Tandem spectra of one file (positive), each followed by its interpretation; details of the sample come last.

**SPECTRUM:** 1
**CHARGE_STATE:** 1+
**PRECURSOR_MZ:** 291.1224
* 195.0654=100 <C10H11O4+>
* 177.0546=39 <C10H9O3+>
* 291.1241=33 <C16H19O5+ precursor>
* 245.1174=25 <C15H17O3+>
* 273.1126=25 <C16H17O4+>
* 97.0648=24 <C6H9O+>
* 149.0601=17 <C9H9O2+>
* 69.0703=17 <C5H9+>
* 273.1849=14
* 227.1070=11 <C15H15O2+>
* 203.1070=11 <C13H15O2+>
* 107.0851=8 <C8H11+>
* 121.1015=6 <C9H13+>
* 227.1435=5
* 95.0855=5 <C7H11+>
* 205.1232=5 <C13H17O2+>
* 151.0749=5 <C9H11O2+>
* 175.1114=4 <C12H15O+>
* 135.0803=4 <C9H11O+>
* 81.0701=4
* 229.1257=4
* 93.0700=4
Assignment: C16H19O5+; most likely C16H18O5 as [M+H]+. No structure assigned. Confidence 0.79. RT = 4.7 min

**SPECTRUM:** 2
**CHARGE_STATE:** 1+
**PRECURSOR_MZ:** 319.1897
* 165.0912=100 <C10H13O2+>
* 203.1066=90 <C13H15O2+>
* 97.1013=41 <C7H13+>
* 177.0912=38 <C11H13O2+>
* 301.1800=36 <C19H25O3+>
* 319.1900=30 <C19H27O4+ precursor>
* 91.0542=27 <C7H7+>
* 149.0963=23 <C10H13O+>
* 189.0913=17 <C12H13O2+>
* 55.0548=17 <C4H7+>
* 205.1223=16 <C13H17O2+>
* 191.1065=16 <C12H15O2+>
* 226.2167=15
* 58.0657=13
* 93.0700=12 <C7H9+>
* 219.1026=12 <C13H15O3+>
* 121.1012=11 <C9H13+>
* 273.1846=10 <C18H25O2+>
* 273.2205=10
* 109.1014=10 <C8H13+>
* 151.0754=9 <C9H11O2+>
* 81.0703=9 <C6H9+>
Assignment: The ion is C19H27O4+. Confidence 1.00. RT = 4.6 min

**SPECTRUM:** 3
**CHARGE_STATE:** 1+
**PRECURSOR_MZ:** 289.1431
* 161.0598=100 <C10H9O2+>
* 289.1472=33 <C17H21O4+ precursor>
* 95.0858=18 <C7H11+>
* 145.1012=18 <C11H13+>
* 147.1171=16 <C11H15+>
* 109.1012=15 <C8H13+>
* 243.2112=15
* 133.1013=14 <C10H13+>
* 159.1172=12 <C12H15+>
* 243.1743=12
* 107.0858=12 <C8H11+>
* 93.0701=12 <C7H9+>
* 271.2063=11
* 253.1941=11
* 243.1378=11 <C16H19O2+>
* 81.0701=11 <C6H9+>
* 161.1335=10 <C12H17+>
* 105.0701=7 <C8H9+>
* 242.1987=6
* 119.0860=6 <C9H11+>
* 121.1013=6 <C9H13+>
* 187.0755=6 <C12H11O2+>
Assignment: C17H21O4+; most likely C17H20O4 as [M+H]+. No structure assigned. Class: Prenol lipids. Confidence 0.94. RT = 4.4 min.
Structure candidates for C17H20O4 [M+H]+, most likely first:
CC1(C(=O)O)CCCC2(C)c3ccc(O)cc3C(=O)CC12: 0.44
other: 0.56

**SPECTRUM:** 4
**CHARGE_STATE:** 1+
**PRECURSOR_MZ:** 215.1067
* 105.0700=100 <C8H9+>
* 137.0598=65 <C8H9O2+>
* 215.1069=19 <C14H15O2+ precursor>
* 123.0440=4 <C7H7O2+>
* 106.0734=4
* 91.0543=4
* 109.0649=3
* 181.0881=3
Assignment: The ion is C14H15O2+. Confidence 1.00. RT = 4.6 min

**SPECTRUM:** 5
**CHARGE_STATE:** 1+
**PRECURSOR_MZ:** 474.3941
* 474.3943=100 <C30H52NO3+ precursor>
* 135.0805=17 <C9H11O+>
* 109.1013=16 <C8H13+>
* 95.0856=16 <C7H11+>
* 135.1168=15 <C10H15+>
* 123.1171=14 <C9H15+>
* 203.1439=13 <C14H19O+>
* 119.0858=13 <C9H11+>
* 121.1015=12 <C9H13+>
* 149.1324=11 <C11H17+>
* 203.1793=10 <C15H23+>
* 456.3841=10 <C30H50NO2+>
* 107.0857=10 <C8H11+>
* 133.1014=10 <C10H13+>
* 147.1172=8 <C11H15+>
* 161.1328=8 <C12H17+>
* 81.0702=8 <C6H9+>
* 175.1113=8 <C12H15O+>
* 187.1479=7 <C14H19+>
* 159.1169=6 <C12H15+>
* 205.1581=6 <C14H21O+>
* 175.1483=6 <C13H19+>
Assignment: The ion is C30H52NO3+. Confidence 1.00. RT = 4.8 min

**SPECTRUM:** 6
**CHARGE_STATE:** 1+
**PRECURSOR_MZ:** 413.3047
* 413.3065=100 <C27H41O3+ precursor>
* 395.2956=41 <C27H39O2+>
* 81.0702=29 <C6H9+>
* 109.1011=27 <C8H13+>
* 349.0989=24
* 159.1171=24 <C12H15+>
* 95.0857=22 <C7H11+>
* 107.0858=21 <C8H11+>
* 173.1324=19 <C13H17+>
* 145.1012=18 <C11H13+>
* 161.1329=17 <C12H17+>
* 133.1013=17 <C10H13+>
* 119.0859=17 <C9H11+>
* 147.1172=17 <C11H15+>
* 121.1012=16 <C9H13+>
* 171.1167=15 <C13H15+>
* 135.1174=14 <C10H15+>
* 105.0701=13 <C8H9+>
* 93.0702=13 <C7H9+>
* 199.1482=8 <C15H19+>
* 255.2114=8
* 149.1327=8 <C11H17+>
Assignment: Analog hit: 9-acetyl-17-hydroxy-10,14-dimethyl-20-oxahexacyclo[11.9.0.0<2,10>.0<4,9>.0<14, 19>.0<19,21>]docosane | CC(=O)C12CCCCC1CC1C3CC4OC45CC(O)CCC5(C)C3CCC12C | [M+H-H2O]+ | delta +44.0262 | +C2H4O. That gives C27H41O3+. The link is tentative. RT = 4.4 min

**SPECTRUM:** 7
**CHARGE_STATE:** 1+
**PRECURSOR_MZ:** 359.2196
* 359.2201=100 <C20H32NaO4+ precursor>
* 341.2094=66 <C20H30NaO3+>
* 107.0855=15 <C8H11+>
* 341.2459=11
* 341.1729=8
* 147.1167=7 <C11H15+>
* 323.1982=7
* 121.1017=6 <C9H13+>
* 133.1017=6 <C10H13+>
* 79.0545=6 <C6H7+>
* 131.0858=6 <C10H11+>
* 91.0544=5 <C7H7+>
* 159.1170=5 <C12H15+>
* 342.2112=5
* 323.2336=5
* 119.0858=5 <C9H11+>
* 145.1012=5 <C11H13+>
* 81.0698=4 <C6H9+>
* 85.0651=4 <C5H9O+>
* 109.1013=4 <C8H13+>
* 213.1629=4
* 93.0703=4 <C7H9+>
Assignment: C20H32NaO4+; most likely C20H32O4 as [M+Na]+. No structure assigned. Confidence 0.98. RT = 4.5 min.
Structure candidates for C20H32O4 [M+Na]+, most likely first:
CC(C)=CCCC(=CCCC(C)=CCCC(=CCO)CO)C(=O)O: 0.25
PGB1, CCCCCC(O)C=CC1=C(CCCCCCC(=O)O)C(=O)CC1: 0.19
Prostaglandin F2-alpha 1,15-lactone, CCCCCC1C=CC2C(O)CC(O)C2CC=CCCCC(=O)O1: 0.10
CC(C)=CCCC(=CCCC(=CCCC(C)=CCO)C(=O)O)CO: 0.04
other: 0.42

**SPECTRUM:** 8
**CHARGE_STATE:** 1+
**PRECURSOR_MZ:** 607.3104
* 166.0865=100 <C9H12NO2+>
* 180.1018=29 <C10H14NO2+>
* 291.1709=25 <C16H23N2O3+>
* 148.0758=17 <C9H10NO+>
* 136.1127=5 <C9H14N+>
* 273.1610=5 <C16H21N2O2+>
* 607.3142=4 <C33H43N4O7+ precursor>
* 301.1551=4 <C17H21N2O3+>
* 100.0230=3
* 301.8207=3
* 296.2352=3
* 114.0514=3
* 167.0887=3
* 248.9136=3
Assignment: The ion is C33H43N4O7+. Class: Tetrapyrroles and derivatives. Confidence 0.97. RT = 4.5 min

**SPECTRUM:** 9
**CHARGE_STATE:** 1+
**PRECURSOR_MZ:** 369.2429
* 369.2425=100 <C24H33O3+ precursor>
* 175.1121=17 <C12H15O+>
* 351.2324=14 <C24H31O2+>
* 173.0963=10 <C12H13O+>
* 95.0858=10 <C7H11+>
* 81.0700=10 <C6H9+>
* 121.0648=9 <C8H9O+>
* 157.1016=8 <C12H13+>
* 315.1957=7 <C20H27O3+>
* 119.0854=7 <C9H11+>
* 327.1961=6 <C21H27O3+>
* 187.1114=6 <C13H15O+>
* 121.1012=6 <C9H13+>
* 133.1011=6 <C10H13+>
* 185.1326=6 <C14H17+>
* 107.0858=5 <C8H11+>
* 105.0702=5 <C8H9+>
* 145.1010=3 <C11H13+>
* 201.1274=3 <C14H17O+>
* 163.1120=3 <C11H15O+>
* 147.1169=3 <C11H15+>
* 85.0650=3 <C5H9O+>
Assignment: The ion is C24H33O3+. Confidence 1.00. RT = 4.8 min

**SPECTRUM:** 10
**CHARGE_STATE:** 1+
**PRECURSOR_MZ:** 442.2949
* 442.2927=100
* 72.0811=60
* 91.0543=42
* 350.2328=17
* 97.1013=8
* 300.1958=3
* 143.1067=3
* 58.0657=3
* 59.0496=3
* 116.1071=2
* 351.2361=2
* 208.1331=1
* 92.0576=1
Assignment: Unassigned. RT = 4.6 min

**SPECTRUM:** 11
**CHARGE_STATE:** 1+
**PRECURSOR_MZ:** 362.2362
* 249.1850=100 <C16H25O2+>
* 345.2087=50 <C18H33O4S+>
* 121.1014=42 <C9H13+>
* 257.1568=36 <C14H25O2S+>
* 203.1796=30 <C15H23+>
* 107.0859=29 <C8H11+>
* 81.0703=28 <C6H9+>
* 285.2060=28 <C16H29O4+>
* 95.0858=28 <C7H11+>
* 133.1012=27 <C10H13+>
* 147.1170=27 <C11H15+>
* 93.0701=25 <C7H9+>
* 119.0858=24 <C9H11+>
* 221.1906=24 <C15H25O+>
* 362.2379=24 <C18H36NO4S+ precursor>
* 145.1014=23 <C11H13+>
* 69.0703=22 <C5H9+>
* 109.1014=21 <C8H13+>
* 253.1952=21
* 343.2290=21
* 91.0544=20 <C7H7+>
* 213.1644=20 <C16H21+>
Assignment: Ion formula probably C18H36NO4S+. Confidence 0.78. RT = 4.5 min

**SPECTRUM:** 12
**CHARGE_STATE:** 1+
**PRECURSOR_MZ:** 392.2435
* 135.0805=100 <C9H11O+>
* 392.2480=41 <C22H34NO5+ precursor>
* 355.2620=35
* 91.0545=29 <C7H7+>
* 85.0286=21 <C4H5O2+>
* 81.0698=16 <C6H9+>
* 356.2651=11
* 107.0856=9 <C8H11+>
* 147.1169=9 <C11H15+>
* 109.1014=9 <C8H13+>
* 135.1170=7 <C10H15+>
* 119.0860=7 <C9H11+>
* 145.1010=7 <C11H13+>
* 300.2898=7
* 95.0856=7 <C7H11+>
* 279.2107=7 <C21H27+>
* 350.2410=7
* 121.1013=7 <C9H13+>
* 93.0701=7 <C7H9+>
* 133.1016=6 <C10H13+>
* 161.1338=6
* 215.1806=6 <C16H23+>
Assignment: The ion is C22H34NO5+. Confidence 0.92. RT = 4.5 min

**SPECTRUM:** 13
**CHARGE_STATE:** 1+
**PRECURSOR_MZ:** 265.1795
* 265.1796=100 <C16H25O3+ precursor>
* 211.1484=33 <C16H19+>
* 97.0649=26 <C6H9O+>
* 121.1013=21 <C9H13+>
* 133.1012=19 <C10H13+>
* 247.1692=17 <C16H23O2+>
* 131.0858=16 <C10H11+>
* 107.0856=14 <C8H11+>
* 93.0699=14 <C7H9+>
* 95.0856=13 <C7H11+>
* 229.1587=13 <C16H21O+>
* 201.1636=13 <C15H21+>
* 81.0702=13 <C6H9+>
* 145.1012=12 <C11H13+>
* 187.1481=12
* 105.0701=11 <C8H9+>
* 123.0808=11 <C8H11O+>
* 119.0856=11 <C9H11+>
* 135.1169=10 <C10H15+>
* 147.1168=9 <C11H15+>
* 109.1010=9 <C8H13+>
* 67.0546=8 <C5H7+>
Assignment: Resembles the [M+H-2H2O]+ spectrum of FA 18:2;O3 (m/z 293.2111); the precursor differs by -C2H4. Ion formula C16H25O3+. The scaffold is a hypothesis. RT = 4.5 min

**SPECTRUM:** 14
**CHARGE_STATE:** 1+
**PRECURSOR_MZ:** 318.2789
* 318.2792=100 <C21H36NO+ precursor>
* 91.0543=51 <C7H7+>
* 226.2168=28 <C14H28NO+>
* 58.0657=14 <C3H8N+>
* 147.1169=3 <C11H15+>
* 193.1228=2
* 227.2206=2
* 81.0702=2 <C6H9+>
* 95.0856=2
* 271.2061=2
* 273.2214=2
* 133.1010=2
* 109.1014=2
* 93.0699=1
* 107.0855=1
* 301.2159=1
* 121.1009=1
* 177.0906=1
* 145.1012=1
* 173.1323=1
* 255.2114=1
* 92.0579=1
Assignment: C21H36NO+; most likely C21H36NO as [M]+. No structure assigned. Class: Benzene and substituted derivatives. Confidence 0.91. RT = 4.6 min.
Structure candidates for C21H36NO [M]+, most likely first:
CC(=O)CCCCCCCCCC[N+](C)(C)Cc1ccccc1 (in silico): 0.23
other: 0.77

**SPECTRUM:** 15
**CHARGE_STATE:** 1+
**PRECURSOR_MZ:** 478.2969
* 75.0266=100 <C3H7S+>
* 478.2993=58 <C27H44NO4S+ precursor>
* 209.1331=41 <C16H17+>
* 92.0529=32 <C3H10NS+>
* 323.2365=24 <C23H31O+>
* 351.2319=24 <C24H31O2+>
* 227.1432=15 <C16H19O+>
* 369.2427=12 <C24H33O3+>
* 333.2219=11 <C24H29O+>
* 229.1588=11 <C16H21O+>
* 211.1483=5 <C16H19+>
* 199.1476=5 <C15H19+>
* 213.1647=5 <C16H21+>
* 95.0857=4 <C7H11+>
* 119.0855=4 <C9H11+>
* 121.1014=4 <C9H13+>
* 107.0858=4 <C8H11+>
* 93.0697=4
* 145.1011=4
* 147.1177=4
* 149.0958=4
* 81.0703=3
Assignment: C27H44NO4S+; most likely C27H43NO4S as [M+H]+. No structure assigned. Confidence 0.88. RT = 4.6 min.
Structure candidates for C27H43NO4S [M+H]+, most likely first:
CSCCNC(=O)CCC(C)C1CCC2C3C(=O)CC4CC(O)CCC4(C)C3CC(=O)C12C (in silico): 0.14
other: 0.86

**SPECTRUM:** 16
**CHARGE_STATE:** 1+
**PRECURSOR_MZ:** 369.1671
* 369.1679=100 <C20H26NaO5+ precursor>
* 351.1569=74 <C20H24NaO4+>
* 283.1693=22 <C19H23O2+>
* 351.2268=17
* 115.0324=15
* 95.0855=8 <C7H11+>
* 145.1013=8 <C11H13+>
* 333.2209=7
* 81.0701=7 <C6H9+>
* 352.1613=7
* 237.1632=7 <C18H21+>
* 157.1020=4 <C12H13+>
* 311.2024=4
* 93.0699=4 <C7H9+>
* 107.0856=4 <C8H11+>
* 119.0858=3 <C9H11+>
* 109.1016=3 <C8H13+>
* 121.1012=3 <C9H13+>
* 141.0116=3
* 147.1166=3 <C11H15+>
* 105.0698=3
* 173.0958=3
Assignment: C20H26NaO5+; most likely C20H26O5 as [M+Na]+. No structure assigned. Confidence 0.93. RT = 4.6 min

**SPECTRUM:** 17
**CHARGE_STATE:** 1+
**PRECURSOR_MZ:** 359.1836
* 341.1726=100 <C19H26NaO4+>
* 359.1801=35 <C19H28NaO5+ precursor>
* 81.0702=7 <C6H9+>
* 93.0700=6 <C7H9+>
* 342.1773=6
* 95.0855=5 <C7H11+>
* 159.1169=5 <C12H15+>
* 161.1331=5 <C12H17+>
* 133.1015=5 <C10H13+>
* 121.1015=4 <C9H13+>
* 145.1016=4 <C11H13+>
* 341.2453=4
* 109.1013=4
* 85.0653=4
* 105.0699=4
* 135.1164=4
* 149.0966=3
Assignment: C19H28NaO5+; most likely C19H28O5 as [M+Na]+. No structure assigned. Confidence 0.92. RT = 4.7 min

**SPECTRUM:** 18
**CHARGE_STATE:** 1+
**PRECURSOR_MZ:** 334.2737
* 334.2741=100 <C21H36NO2+ precursor>
* 91.0543=52 <C7H7+>
* 242.2117=24 <C14H28NO2+>
* 58.0657=16 <C3H8N+>
* 210.1128=7
* 243.2144=2
* 92.0576=1
Assignment: C21H36NO2+; most likely C21H36NO2 as [M]+. No structure assigned. Confidence 0.93. RT = 4.4 min.
Structure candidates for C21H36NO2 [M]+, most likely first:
C[N+](C)(CCCCCCCCCCCC(=O)O)Cc1ccccc1 (in silico): 0.22
other: 0.78

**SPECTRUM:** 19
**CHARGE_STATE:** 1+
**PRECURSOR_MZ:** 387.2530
* 369.2431=100 <C24H33O3+>
* 387.2544=52 <C24H35O4+ precursor>
* 173.0964=49 <C12H13O+>
* 191.1070=26 <C12H15O2+>
* 175.1119=24 <C12H15O+>
* 351.2314=22 <C24H31O2+>
* 370.2449=16
* 95.0860=15 <C7H11+>
* 81.0705=14 <C6H9+>
* 119.0862=12 <C9H11+>
* 147.1174=12 <C11H15+>
* 133.1017=12 <C10H13+>
* 149.0968=12 <C10H13O+>
* 121.1015=11 <C9H13+>
* 145.1018=11 <C11H13+>
* 227.1439=11 <C16H19O+>
* 135.1174=10 <C10H15+>
* 107.0857=10 <C8H11+>
* 121.0653=8 <C8H9O+>
* 109.1015=5 <C8H13+>
* 157.1022=5 <C12H13+>
* 370.3129=5
Assignment: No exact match. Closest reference: Muricholic acid, CC(CCC(=O)O)C1CCC2C3C(O)C(O)C4CC(O)CCC4(C)C3CCC12C ([M+H-2H2O]+ 373.2737), shifted by +13.9793 (+O -H2). Ion formula C24H35O4+. Most simply CH2 oxidized to a carbonyl, position undetermined. The formula is firmer than the structure. RT = 4.8 min

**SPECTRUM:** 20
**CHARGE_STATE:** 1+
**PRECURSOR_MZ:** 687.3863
* 355.1884=100 <C20H28NaO4+>
* 337.1775=43 <C20H26NaO3+>
* 356.1919=12
* 338.1795=4
Assignment: The ion is C40H56NaO8+. Confidence 0.96. RT = 4.6 min

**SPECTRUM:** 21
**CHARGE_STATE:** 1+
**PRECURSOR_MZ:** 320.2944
* 320.2949=100 <C21H38NO+ precursor>
* 91.0543=45 <C7H7+>
* 228.2325=23 <C14H30NO+>
* 58.0657=14 <C3H8N+>
* 229.2358=2
* 92.0575=1
Assignment: C21H38NO+; most likely C21H38NO as [M]+. No structure assigned. Confidence 0.95. RT = 4.4 min.
Structure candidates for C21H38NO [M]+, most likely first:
benzyl-(12-hydroxydodecyl)-dimethylazanium, C[N+](C)(CCCCCCCCCCCCO)Cc1ccccc1: 0.48
benzyl-(2-hydroxydodecyl)-dimethylazanium, CCCCCCCCCCC(O)C[N+](C)(C)Cc1ccccc1: 0.12
benzyl-(11-hydroxydodecyl)-dimethylazanium, CC(O)CCCCCCCCCC[N+](C)(C)Cc1ccccc1: 0.10
other: 0.30

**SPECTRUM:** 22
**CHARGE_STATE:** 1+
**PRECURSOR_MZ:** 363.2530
* 345.2430=100 <C22H33O3+>
* 327.2318=66 <C22H31O2+>
* 159.1170=58 <C12H15+>
* 253.1949=57
* 271.2048=23
* 161.1330=21 <C12H17+>
* 133.1013=21 <C10H13+>
* 105.0699=21 <C8H9+>
* 107.0856=19 <C8H11+>
* 147.1164=19 <C11H15+>
* 309.2202=18 <C22H29O+>
* 121.1014=17 <C9H13+>
* 281.2261=16 <C21H29+>
* 145.1014=15 <C11H13+>
* 346.2466=14
* 173.1333=14 <C13H17+>
* 81.0701=14 <C6H9+>
* 95.0856=14 <C7H11+>
* 131.0856=14 <C10H11+>
* 185.1323=13 <C14H17+>
* 109.1011=12 <C8H13+>
* 119.0859=10 <C9H11+>
Assignment: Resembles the [M+H]+ spectrum of Digitoxigenin (CC12CCC(O)CC1CCC1C2CCC2(C)C(C3=CC(=O)OC3)CCC12O, m/z 375.2530); the precursor differs by -C. Ion C22H35O4+, neutral C22H34O4. The scaffold is a hypothesis. RT = 4.6 min

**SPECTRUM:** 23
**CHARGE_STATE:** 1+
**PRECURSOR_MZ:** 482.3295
* 108.0479=100 <C3H10NOS+>
* 400.3217=44 <C26H42NO2+>
* 446.3092=29 <C27H44NO2S+>
* 382.3120=21 <C26H40NO+>
* 339.2685=20 <C24H35O+>
* 464.3185=19 <C27H46NO3S+>
* 75.0266=17 <C3H7S+>
* 98.0601=14 <C5H8NO+>
* 321.2587=8 <C24H33+>
* 428.2994=5 <C27H42NOS+>
* 447.3068=3
* 135.1169=3
* 107.0856=3
* 159.1171=3
* 161.1329=3
* 174.0946=3
* 145.1015=3
* 133.1011=3
* 119.0852=3
* 227.1805=3
* 93.0703=3
* 401.3244=3
Assignment: C27H48NO4S+; most likely C27H47NO4S as [M+H]+. No structure assigned. Confidence 0.93. RT = 4.4 min.
Structure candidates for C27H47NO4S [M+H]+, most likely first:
CC(CCC(=O)NCCS(C)=O)C1CCC2C3C(O)CC4CC(O)CCC4(C)C3CCC12C: 0.27
CC(CCC(=O)NCCS(C)=O)C1CCC2C3CCC4CC(O)CCC4(C)C3CC(O)C12C: 0.11
CC(CCC(=O)NCCS(C)=O)C1CCC2C3CC(O)C4CC(O)CCC4(C)C3CCC12C (in silico): 0.06
other: 0.56

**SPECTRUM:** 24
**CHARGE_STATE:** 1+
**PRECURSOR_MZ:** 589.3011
* 464.2182=100 <C26H30N3O5+>
* 297.1237=82 <C17H17N2O3+>
* 180.1021=25 <C10H14NO2+>
* 299.1392=21 <C17H19N2O3+>
* 465.2185=9 <C30H29N2O3+>
* 589.3007=8 <C33H41N4O6+ precursor>
* 314.0946=7
* 200.8211=7
* 66.0760=5
* 55.9480=5
* 66.0943=5
* 69.8921=5
Assignment: C33H41N4O6+; most likely C33H40N4O6 as [M+H]+. No structure assigned. Confidence 0.94. RT = 4.4 min.
Structure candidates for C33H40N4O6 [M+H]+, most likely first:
CCC1=C(C)C(C=c2[nH]c(=Cc3[nH]c(CC4NC(=O)C(C)=C4CC)c(C)c3CCC(=O)O)c(CCC(=O)O)c2C)=NC1=O: 0.30
other: 0.70

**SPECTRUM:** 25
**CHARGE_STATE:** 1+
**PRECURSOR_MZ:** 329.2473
* 255.2108=100 <C19H27+>
* 329.2474=98 <C22H33O2+ precursor>
* 161.1327=57 <C12H17+>
* 147.1171=40 <C11H15+>
* 311.2367=37 <C22H31O+>
* 175.1484=30 <C13H19+>
* 121.1013=28 <C9H13+>
* 173.1327=27 <C13H17+>
* 135.1169=27 <C10H15+>
* 159.1169=27 <C12H15+>
* 145.1013=25 <C11H13+>
* 81.0701=24 <C6H9+>
* 119.0857=24 <C9H11+>
* 253.1952=22 <C19H25+>
* 107.0857=21 <C8H11+>
* 149.1327=21 <C11H17+>
* 95.0855=20 <C7H11+>
* 133.1014=20 <C10H13+>
* 105.0700=19 <C8H9+>
* 109.1013=17 <C8H13+>
* 293.2264=15 <C22H29+>
* 93.0701=12 <C7H9+>
Assignment: The ion is C22H33O2+. Confidence 1.00. RT = 4.5 min

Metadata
Organism or sample type: Rattus norvegicus
Acquired on: Q Exactive
Preparation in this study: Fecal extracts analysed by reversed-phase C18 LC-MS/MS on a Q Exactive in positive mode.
Setting: chronic disruption of rhythms
Material: feces
Treatment: prebiotic diet
Data set: ONR Primary - Rat - fecal
Accession: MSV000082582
